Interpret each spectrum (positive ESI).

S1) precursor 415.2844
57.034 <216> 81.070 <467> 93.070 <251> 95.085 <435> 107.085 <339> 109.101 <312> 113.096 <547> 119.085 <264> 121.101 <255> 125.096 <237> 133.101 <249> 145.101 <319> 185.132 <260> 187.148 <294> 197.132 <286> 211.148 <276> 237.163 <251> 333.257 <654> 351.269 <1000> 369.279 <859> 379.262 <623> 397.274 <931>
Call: Composition C26H39O4+; not identified further. Eluted at 4.3 min.
Peak assignments: m/z 397.274 C26H37O3+ (loss of H2O); m/z 379.262 C26H35O2+ (loss of 2 H2O); m/z 369.279 C25H37O2+ (loss of CH2O2); m/z 351.269 C25H35O+ (loss of CH2O2 + H2O); m/z 333.257 C25H33+ (loss of CH6O4); m/z 237.163 C18H21+; m/z 211.148 C16H19+; m/z 197.132 C15H17+; m/z 187.148 C14H19+; m/z 185.132 C14H17+; m/z 145.101 C11H13+; m/z 125.096 C8H13O+; m/z 119.085 C9H11+; m/z 113.096 C7H13O+; m/z 109.101 C8H13+; m/z 107.085 C8H11+; m/z 95.085 C7H11+; m/z 93.070 C7H9+; m/z 81.070 C6H9+; m/z 57.034 C3H5O+

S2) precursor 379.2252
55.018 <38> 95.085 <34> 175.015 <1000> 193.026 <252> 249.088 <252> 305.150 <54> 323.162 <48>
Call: Unknown. Eluted at 6.2 min.

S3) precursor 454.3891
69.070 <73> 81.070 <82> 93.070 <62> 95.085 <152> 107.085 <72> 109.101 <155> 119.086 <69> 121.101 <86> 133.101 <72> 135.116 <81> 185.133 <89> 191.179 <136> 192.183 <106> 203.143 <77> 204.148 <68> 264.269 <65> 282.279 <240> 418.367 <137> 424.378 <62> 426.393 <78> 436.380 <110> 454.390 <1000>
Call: Tentative composition C27H52NO4+. Eluted at 8.3 min.
Peak assignments: m/z 454.390 precursor; m/z 426.393 C26H52NO3+ (loss of CO); m/z 424.378 C26H50NO3+ (loss of CH2O); m/z 418.367 C27H48NO2+ (loss of 2 H2O); m/z 282.279 C18H36NO+; m/z 264.269 C18H34N+; m/z 203.143 C14H19O+; m/z 191.179 C14H23+; m/z 185.133 C14H17+; m/z 135.116 C10H15+; m/z 119.086 C9H11+; m/z 109.101 C8H13+; m/z 107.085 C8H11+; m/z 95.085 C7H11+; m/z 93.070 C7H9+; m/z 81.070 C6H9+; m/z 69.070 C5H9+

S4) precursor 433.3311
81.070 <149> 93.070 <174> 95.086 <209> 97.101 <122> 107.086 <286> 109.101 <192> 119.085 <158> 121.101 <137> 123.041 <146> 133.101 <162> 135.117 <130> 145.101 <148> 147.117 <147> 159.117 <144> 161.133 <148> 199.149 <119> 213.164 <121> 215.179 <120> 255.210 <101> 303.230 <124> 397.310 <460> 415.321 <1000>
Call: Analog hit: Deoxycholic acid | CC(CCC(=O)O)C1CCC2C3CCC4CC(O)CCC4(C)C3CC(O)C12C | [M+H-H2O]+ | delta +58.0419 | +C3H6O. Ion formula C27H45O4+. The scaffold is a hypothesis. Eluted at 6.2 min.
Peak assignments: m/z 415.321 C27H43O3+ (loss of H2O); m/z 397.310 C27H41O2+ (loss of 2 H2O); m/z 215.179 C16H23+; m/z 161.133 C12H17+; m/z 159.117 C12H15+; m/z 147.117 C11H15+; m/z 145.101 C11H13+; m/z 135.117 C10H15+; m/z 119.085 C9H11+; m/z 109.101 C8H13+; m/z 107.086 C8H11+; m/z 95.086 C7H11+; m/z 93.070 C7H9+; m/z 81.070 C6H9+

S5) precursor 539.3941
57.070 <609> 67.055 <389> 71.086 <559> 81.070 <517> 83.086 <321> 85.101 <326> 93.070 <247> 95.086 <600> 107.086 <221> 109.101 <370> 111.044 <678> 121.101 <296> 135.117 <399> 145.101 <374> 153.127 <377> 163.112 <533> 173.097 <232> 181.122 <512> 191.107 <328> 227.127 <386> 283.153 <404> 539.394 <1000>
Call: Composition C31H55O7+; not identified further. Eluted at 8.2 min.
Peak assignments: m/z 539.394 precursor; m/z 283.153 C15H23O5+; m/z 227.127 C12H19O4+; m/z 191.107 C12H15O2+; m/z 181.122 C11H17O2+; m/z 173.097 C12H13O+; m/z 163.112 C11H15O+; m/z 153.127 C10H17O+; m/z 145.101 C11H13+; m/z 135.117 C10H15+; m/z 111.044 C6H7O2+; m/z 109.101 C8H13+; m/z 107.086 C8H11+; m/z 95.086 C7H11+; m/z 93.070 C7H9+; m/z 85.101 C6H13+; m/z 83.086 C6H11+; m/z 81.070 C6H9+; m/z 71.086 C5H11+; m/z 67.055 C5H7+; m/z 57.070 C4H9+

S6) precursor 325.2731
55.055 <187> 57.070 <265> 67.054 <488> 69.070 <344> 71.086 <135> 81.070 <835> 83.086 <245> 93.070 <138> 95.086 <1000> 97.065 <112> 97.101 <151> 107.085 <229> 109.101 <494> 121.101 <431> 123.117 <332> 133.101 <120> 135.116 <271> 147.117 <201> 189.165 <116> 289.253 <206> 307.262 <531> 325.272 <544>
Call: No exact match. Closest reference: FA 18:1 ([M+H]+ 283.2632), shifted by +42.0106 (+C2H2O). Formula C20H36O3, [M+H]+. Treat the relationship as a lead only. Eluted at 7.5 min.
Peak assignments: m/z 325.272 precursor; m/z 307.262 C20H35O2+ (loss of H2O); m/z 289.253 C20H33O+ (loss of 2 H2O); m/z 147.117 C11H15+; m/z 135.116 C10H15+; m/z 123.117 C9H15+; m/z 109.101 C8H13+; m/z 107.085 C8H11+; m/z 97.101 C7H13+; m/z 97.065 C6H9O+; m/z 95.086 C7H11+; m/z 93.070 C7H9+; m/z 83.086 C6H11+; m/z 81.070 C6H9+; m/z 71.086 C5H11+; m/z 69.070 C5H9+; m/z 67.054 C5H7+; m/z 57.070 C4H9+; m/z 55.055 C4H7+

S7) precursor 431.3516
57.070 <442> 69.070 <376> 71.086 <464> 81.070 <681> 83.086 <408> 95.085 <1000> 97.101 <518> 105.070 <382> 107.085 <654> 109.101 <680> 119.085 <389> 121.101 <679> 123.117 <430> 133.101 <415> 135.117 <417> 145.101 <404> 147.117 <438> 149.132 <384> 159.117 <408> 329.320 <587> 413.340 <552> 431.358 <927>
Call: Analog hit: 22R-hydroxycholesterol (LMST01010086) | CC(C)CCC(O)C(C)C1CCC2C3CC=C4CC(O)CCC4(C)C3CCC12C | [M+H-H2O]+ | delta +46.0055 | +CH2O2. That gives C28H47O3+. The scaffold is a hypothesis. Eluted at 8.3 min.
Peak assignments: m/z 159.117 C12H15+; m/z 149.132 C11H17+; m/z 147.117 C11H15+; m/z 145.101 C11H13+; m/z 135.117 C10H15+; m/z 123.117 C9H15+; m/z 119.085 C9H11+; m/z 109.101 C8H13+; m/z 107.085 C8H11+; m/z 105.070 C8H9+; m/z 97.101 C7H13+; m/z 95.085 C7H11+; m/z 83.086 C6H11+; m/z 81.070 C6H9+; m/z 71.086 C5H11+; m/z 69.070 C5H9+; m/z 57.070 C4H9+

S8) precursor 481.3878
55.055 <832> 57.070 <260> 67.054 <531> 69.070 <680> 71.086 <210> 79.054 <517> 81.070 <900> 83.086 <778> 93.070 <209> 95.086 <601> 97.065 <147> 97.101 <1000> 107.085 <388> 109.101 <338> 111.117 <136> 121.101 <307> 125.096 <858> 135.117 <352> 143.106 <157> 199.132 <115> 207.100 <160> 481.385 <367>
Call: Composition C29H53O5+; not identified further. Class: Glycerolipids. Eluted at 8.6 min.
Peak assignments: m/z 481.385 precursor; m/z 199.132 C11H19O3+; m/z 143.106 C8H15O2+; m/z 135.117 C10H15+; m/z 125.096 C8H13O+; m/z 111.117 C8H15+; m/z 109.101 C8H13+; m/z 107.085 C8H11+; m/z 97.101 C7H13+; m/z 97.065 C6H9O+; m/z 95.086 C7H11+; m/z 93.070 C7H9+; m/z 83.086 C6H11+; m/z 81.070 C6H9+; m/z 79.054 C6H7+; m/z 71.086 C5H11+; m/z 69.070 C5H9+; m/z 67.054 C5H7+; m/z 57.070 C4H9+; m/z 55.055 C4H7+

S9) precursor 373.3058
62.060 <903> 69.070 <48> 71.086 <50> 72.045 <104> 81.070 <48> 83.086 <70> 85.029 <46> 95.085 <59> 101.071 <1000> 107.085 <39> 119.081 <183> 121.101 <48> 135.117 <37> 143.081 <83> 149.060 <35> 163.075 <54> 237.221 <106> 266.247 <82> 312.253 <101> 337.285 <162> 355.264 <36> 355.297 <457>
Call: Ion C20H41N2O4+, likely [M+H]+ of C20H40N2O4; structure open. Class: Carboxylic acids and derivatives. Eluted at 6.2 min.
Peak assignments: m/z 337.285 C20H37N2O2+ (loss of 2 H2O); m/z 312.253 C18H34NO3+ (loss of C2H7NO); m/z 266.247 C17H32NO+; m/z 237.221 C16H29O+; m/z 163.075 C10H11O2+; m/z 143.081 C6H11N2O2+; m/z 119.081 C4H11N2O2+; m/z 101.071 C4H9N2O+; m/z 95.085 C7H11+; m/z 85.029 C4H5O2+; m/z 83.086 C6H11+; m/z 81.070 C6H9+; m/z 72.045 C3H6NO+; m/z 71.086 C5H11+; m/z 69.070 C5H9+; m/z 62.060 C2H8NO+
Chance of each structure for C20H40N2O4 [M+H]+: CCCCCCCCCCCCCC(O)CC(=O)NCC(=O)NCCO (in silico) 20%; something else 80%

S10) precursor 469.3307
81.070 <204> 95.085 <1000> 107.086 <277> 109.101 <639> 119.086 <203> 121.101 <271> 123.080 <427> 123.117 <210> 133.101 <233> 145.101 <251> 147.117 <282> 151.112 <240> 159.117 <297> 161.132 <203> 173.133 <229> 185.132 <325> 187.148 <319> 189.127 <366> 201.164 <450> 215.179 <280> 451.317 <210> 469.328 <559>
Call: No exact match. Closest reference: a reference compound, CC(=CCCC(C)C1CCC2(C)C3=CCC4C(C)(C)C(=O)CCC4(C)C3CCC12C)C(=O)O ([M+H]+ 455.3520), shifted by +13.9793 (+O -H2). Likely C30H44O4, observed as [M+H]+. Probably CH2 oxidized to a carbonyl; the site is not known. The link is tentative. Eluted at 7.3 min.
Peak assignments: m/z 469.328 precursor; m/z 215.179 C16H23+; m/z 201.164 C15H21+; m/z 189.127 C13H17O+; m/z 187.148 C14H19+; m/z 173.133 C13H17+; m/z 161.132 C12H17+; m/z 159.117 C12H15+; m/z 151.112 C10H15O+; m/z 147.117 C11H15+; m/z 145.101 C11H13+; m/z 123.117 C9H15+; m/z 123.080 C8H11O+; m/z 119.086 C9H11+; m/z 109.101 C8H13+; m/z 107.086 C8H11+; m/z 95.085 C7H11+; m/z 81.070 C6H9+

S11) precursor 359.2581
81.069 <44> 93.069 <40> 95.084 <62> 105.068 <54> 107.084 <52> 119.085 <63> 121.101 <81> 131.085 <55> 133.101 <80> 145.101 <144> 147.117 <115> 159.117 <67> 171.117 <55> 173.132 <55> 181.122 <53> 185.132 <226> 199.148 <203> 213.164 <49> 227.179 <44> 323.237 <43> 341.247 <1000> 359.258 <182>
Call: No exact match. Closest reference: Muricholic acid, CC(CCC(=O)O)C1CCC2C3C(O)C(O)C4CC(O)CCC4(C)C3CCC12C ([M+H-2H2O]+ 373.2737), shifted by -14.0157 (-CH2). Ion formula C23H35O3+. Treat the relationship as a lead only. Eluted at 4.3 min.
Peak assignments: m/z 359.258 precursor; m/z 341.247 C23H33O2+ (loss of H2O); m/z 323.237 C23H31O+ (loss of 2 H2O); m/z 227.179 C17H23+; m/z 213.164 C16H21+; m/z 199.148 C15H19+; m/z 185.132 C14H17+; m/z 181.122 C11H17O2+; m/z 173.132 C13H17+; m/z 171.117 C13H15+; m/z 159.117 C12H15+; m/z 147.117 C11H15+; m/z 145.101 C11H13+; m/z 131.085 C10H11+; m/z 119.085 C9H11+

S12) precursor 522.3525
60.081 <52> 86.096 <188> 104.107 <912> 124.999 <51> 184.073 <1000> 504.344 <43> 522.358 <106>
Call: Composition C24H54NNaO7P+; not identified further. Another ion of the same compound would help confirm this. Eluted at 6.4 min.
Peak assignments: m/z 522.358 precursor; m/z 104.107 C5H14NO+; m/z 86.096 C5H12N+; m/z 60.081 C3H10N+

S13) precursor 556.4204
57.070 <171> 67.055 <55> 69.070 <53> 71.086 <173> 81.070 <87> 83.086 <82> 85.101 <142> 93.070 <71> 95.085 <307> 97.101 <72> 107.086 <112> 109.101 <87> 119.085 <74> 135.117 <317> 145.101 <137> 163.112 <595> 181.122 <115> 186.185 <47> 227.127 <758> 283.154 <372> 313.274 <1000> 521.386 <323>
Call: Ion C31H58NO7+, likely [M+NH4]+ of C31H54O7; structure open. Class: Glycerolipids. Eluted at 8.8 min.
Peak assignments: m/z 313.274 C19H37O3+; m/z 283.154 C15H23O5+; m/z 227.127 C12H19O4+; m/z 186.185 C11H24NO+; m/z 181.122 C11H17O2+; m/z 163.112 C11H15O+; m/z 145.101 C11H13+; m/z 135.117 C10H15+; m/z 119.085 C9H11+; m/z 109.101 C8H13+; m/z 107.086 C8H11+; m/z 97.101 C7H13+; m/z 95.085 C7H11+; m/z 93.070 C7H9+; m/z 85.101 C6H13+; m/z 83.086 C6H11+; m/z 81.070 C6H9+; m/z 71.086 C5H11+; m/z 69.070 C5H9+; m/z 67.055 C5H7+; m/z 57.070 C4H9+

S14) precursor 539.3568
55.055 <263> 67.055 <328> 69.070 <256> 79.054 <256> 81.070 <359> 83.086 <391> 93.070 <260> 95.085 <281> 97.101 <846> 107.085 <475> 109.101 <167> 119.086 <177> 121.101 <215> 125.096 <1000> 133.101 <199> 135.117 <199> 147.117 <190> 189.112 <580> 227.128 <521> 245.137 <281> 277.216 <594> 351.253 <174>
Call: Tentative composition C30H51O8+. Eluted at 5.2 min.
Peak assignments: m/z 351.253 C21H35O4+; m/z 277.216 C18H29O2+; m/z 245.137 C12H21O5+; m/z 227.128 C12H19O4+; m/z 189.112 C9H17O4+; m/z 147.117 C11H15+; m/z 135.117 C10H15+; m/z 125.096 C8H13O+; m/z 119.086 C9H11+; m/z 109.101 C8H13+; m/z 107.085 C8H11+; m/z 97.101 C7H13+; m/z 95.085 C7H11+; m/z 93.070 C7H9+; m/z 83.086 C6H11+; m/z 81.070 C6H9+; m/z 79.054 C6H7+; m/z 69.070 C5H9+; m/z 67.055 C5H7+; m/z 55.055 C4H7+

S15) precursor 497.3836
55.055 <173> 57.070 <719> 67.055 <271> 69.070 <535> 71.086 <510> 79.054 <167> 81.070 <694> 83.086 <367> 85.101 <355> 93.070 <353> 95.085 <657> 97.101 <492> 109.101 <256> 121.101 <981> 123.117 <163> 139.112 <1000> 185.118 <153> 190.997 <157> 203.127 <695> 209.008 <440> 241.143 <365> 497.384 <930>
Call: Best formula C29H52O6 as [M+H]+; not identified further. Eluted at 8.6 min.
Peak assignments: m/z 497.384 precursor; m/z 241.143 C13H21O4+; m/z 203.127 C10H19O4+; m/z 185.118 C10H17O3+; m/z 139.112 C9H15O+; m/z 123.117 C9H15+; m/z 109.101 C8H13+; m/z 97.101 C7H13+; m/z 95.085 C7H11+; m/z 93.070 C7H9+; m/z 85.101 C6H13+; m/z 83.086 C6H11+; m/z 81.070 C6H9+; m/z 79.054 C6H7+; m/z 71.086 C5H11+; m/z 69.070 C5H9+; m/z 67.055 C5H7+; m/z 57.070 C4H9+; m/z 55.055 C4H7+

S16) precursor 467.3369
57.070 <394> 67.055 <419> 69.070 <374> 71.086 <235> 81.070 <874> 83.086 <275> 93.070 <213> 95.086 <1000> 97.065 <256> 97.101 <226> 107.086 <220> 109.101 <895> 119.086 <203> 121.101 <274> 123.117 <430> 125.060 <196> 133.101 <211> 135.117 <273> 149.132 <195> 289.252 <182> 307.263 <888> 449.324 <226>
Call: Tentative composition C27H47O6+. Eluted at 7.7 min.
Peak assignments: m/z 307.263 C20H35O2+; m/z 289.252 C20H33O+; m/z 149.132 C11H17+; m/z 135.117 C10H15+; m/z 125.060 C7H9O2+; m/z 123.117 C9H15+; m/z 119.086 C9H11+; m/z 109.101 C8H13+; m/z 107.086 C8H11+; m/z 97.101 C7H13+; m/z 97.065 C6H9O+; m/z 95.086 C7H11+; m/z 93.070 C7H9+; m/z 83.086 C6H11+; m/z 81.070 C6H9+; m/z 71.086 C5H11+; m/z 69.070 C5H9+; m/z 67.055 C5H7+; m/z 57.070 C4H9+

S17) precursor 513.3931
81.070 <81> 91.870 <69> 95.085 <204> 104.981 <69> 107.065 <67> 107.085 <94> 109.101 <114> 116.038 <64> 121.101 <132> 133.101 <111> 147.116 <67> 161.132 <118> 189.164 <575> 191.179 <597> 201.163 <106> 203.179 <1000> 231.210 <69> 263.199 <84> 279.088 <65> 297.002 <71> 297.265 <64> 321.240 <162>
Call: Composition C33H53O4+; not identified further. Class: Prenol lipids. Eluted at 8.7 min.
Peak assignments: m/z 231.210 C17H27+; m/z 203.179 C15H23+; m/z 201.163 C15H21+; m/z 191.179 C14H23+; m/z 189.164 C14H21+; m/z 161.132 C12H17+; m/z 147.116 C11H15+; m/z 109.101 C8H13+; m/z 107.085 C8H11+; m/z 95.085 C7H11+; m/z 81.070 C6H9+

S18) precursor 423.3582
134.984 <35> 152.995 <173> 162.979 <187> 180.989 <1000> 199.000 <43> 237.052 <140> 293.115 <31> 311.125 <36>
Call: No annotation. Eluted at 7.3 min.

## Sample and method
Source given for the study: environmental samples
Acquired on: Q Exactive
Method: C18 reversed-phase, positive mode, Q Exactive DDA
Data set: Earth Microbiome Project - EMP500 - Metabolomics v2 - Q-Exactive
